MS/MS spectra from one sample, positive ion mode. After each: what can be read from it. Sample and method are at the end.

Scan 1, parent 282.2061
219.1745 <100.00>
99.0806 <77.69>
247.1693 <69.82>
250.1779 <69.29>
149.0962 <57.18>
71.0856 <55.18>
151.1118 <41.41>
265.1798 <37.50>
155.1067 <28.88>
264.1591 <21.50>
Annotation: Ion formula C16H28NO3+; adduct and structure open. (p = 0.95). RT 1034 s.
Fragment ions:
  71.0856 = C5H11+
  99.0806 = C6H11O+ (C10H17NO2 lost)
  149.0962 = C10H13O+ (C6H15NO2 lost)
  151.1118 = C10H15O+ (C6H13NO2 lost)
  155.1067 = C9H15O2+ (C7H13NO lost)
  219.1745 = C15H23O+ (CH5NO2 lost)
  247.1693 = C16H23O2+ (H2O + NH3 lost)
  265.1798 = C16H25O3+ (NH3 lost)

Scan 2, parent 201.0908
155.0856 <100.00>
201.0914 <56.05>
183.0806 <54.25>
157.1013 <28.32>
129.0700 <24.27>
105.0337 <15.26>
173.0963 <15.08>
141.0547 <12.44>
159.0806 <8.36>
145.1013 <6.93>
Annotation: Ion formula C13H13O2+; adduct and structure open. (p = 0.99). RT 1035 s.
Fragment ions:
  105.0337 = C7H5O+ (C6H8O lost)
  129.0700 = C10H9+ (C3H4O2 lost)
  145.1013 = C11H13+ (C2O2 lost)
  155.0856 = C12H11+ (CH2O2 lost)
  157.1013 = C12H13+ (CO2 lost)
  159.0806 = C11H11O+ (C2H2O lost)
  173.0963 = C12H13O+ (CO lost)
  183.0806 = C13H11O+ (H2O lost)
  201.0914 = C13H13O2+ (precursor)

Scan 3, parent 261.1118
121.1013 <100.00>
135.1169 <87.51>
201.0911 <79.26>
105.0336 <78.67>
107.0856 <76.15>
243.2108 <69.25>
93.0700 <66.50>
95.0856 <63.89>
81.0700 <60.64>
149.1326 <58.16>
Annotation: Ion formula C15H17O4+; adduct and structure open. (p = 0.99). RT 1036 s.
Fragment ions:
  81.0700 = C6H9+ (C9H8O4 lost)
  93.0700 = C7H9+ (C8H8O4 lost)
  95.0856 = C7H11+ (C8H6O4 lost)
  105.0336 = C7H5O+ (C8H12O3 lost)
  107.0856 = C8H11+ (C7H6O4 lost)
  121.1013 = C9H13+ (C6H4O4 lost)
  201.0911 = C13H13O2+ (C2H4O2 lost)

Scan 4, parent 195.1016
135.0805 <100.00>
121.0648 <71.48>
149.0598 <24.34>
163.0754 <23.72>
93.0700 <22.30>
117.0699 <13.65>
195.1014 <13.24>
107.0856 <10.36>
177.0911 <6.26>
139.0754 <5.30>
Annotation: Level 3: related to the [M+H-H2O]+ ion of Vanylglycol, COc1cc(C(O)CO)ccc1O, with +C2H4 (+28.0313 Da). (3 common, 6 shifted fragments) That gives C11H15O3+. The formula is firmer than the structure. RT 1042 s.
Fragment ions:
  107.0856 = C8H11+ (C3H4O3 lost)
  121.0648 = C8H9O+ (C3H6O2 lost)
  135.0805 = C9H11O+ (C2H4O2 lost)
  139.0754 = C8H11O2+ (C3H4O lost)
  149.0598 = C9H9O2+ (C2H6O lost)
  163.0754 = C10H11O2+ (CH4O lost)
  177.0911 = C11H13O2+ (H2O lost)
  195.1014 = C11H15O3+ (precursor)

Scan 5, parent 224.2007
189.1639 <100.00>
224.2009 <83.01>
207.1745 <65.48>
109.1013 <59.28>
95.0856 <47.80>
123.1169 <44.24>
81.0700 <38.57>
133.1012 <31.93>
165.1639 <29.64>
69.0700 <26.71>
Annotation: Ion formula C14H26NO+; adduct and structure open. (p = 0.98). RT 1043 s.
Fragment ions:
  69.0700 = C5H9+ (C9H17NO lost)
  81.0700 = C6H9+ (C8H17NO lost)
  95.0856 = C7H11+ (C7H15NO lost)
  109.1013 = C8H13+ (C6H13NO lost)
  123.1169 = C9H15+ (C5H11NO lost)
  165.1639 = C12H21+ (C2H5NO lost)
  189.1639 = C14H21+ (H2O + NH3 lost)
  207.1745 = C14H23O+ (NH3 lost)
  224.2009 = C14H26NO+ (precursor)

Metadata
Instrument: Q Exactive HF
Study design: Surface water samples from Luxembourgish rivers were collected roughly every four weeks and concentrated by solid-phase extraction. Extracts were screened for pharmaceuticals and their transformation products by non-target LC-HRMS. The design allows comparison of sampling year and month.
Setting: river, Luxembourg monitoring
Extract: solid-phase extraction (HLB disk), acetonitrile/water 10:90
Material: river surface water
Method: LC-HRMS Q Exactive HF, positive mode
Data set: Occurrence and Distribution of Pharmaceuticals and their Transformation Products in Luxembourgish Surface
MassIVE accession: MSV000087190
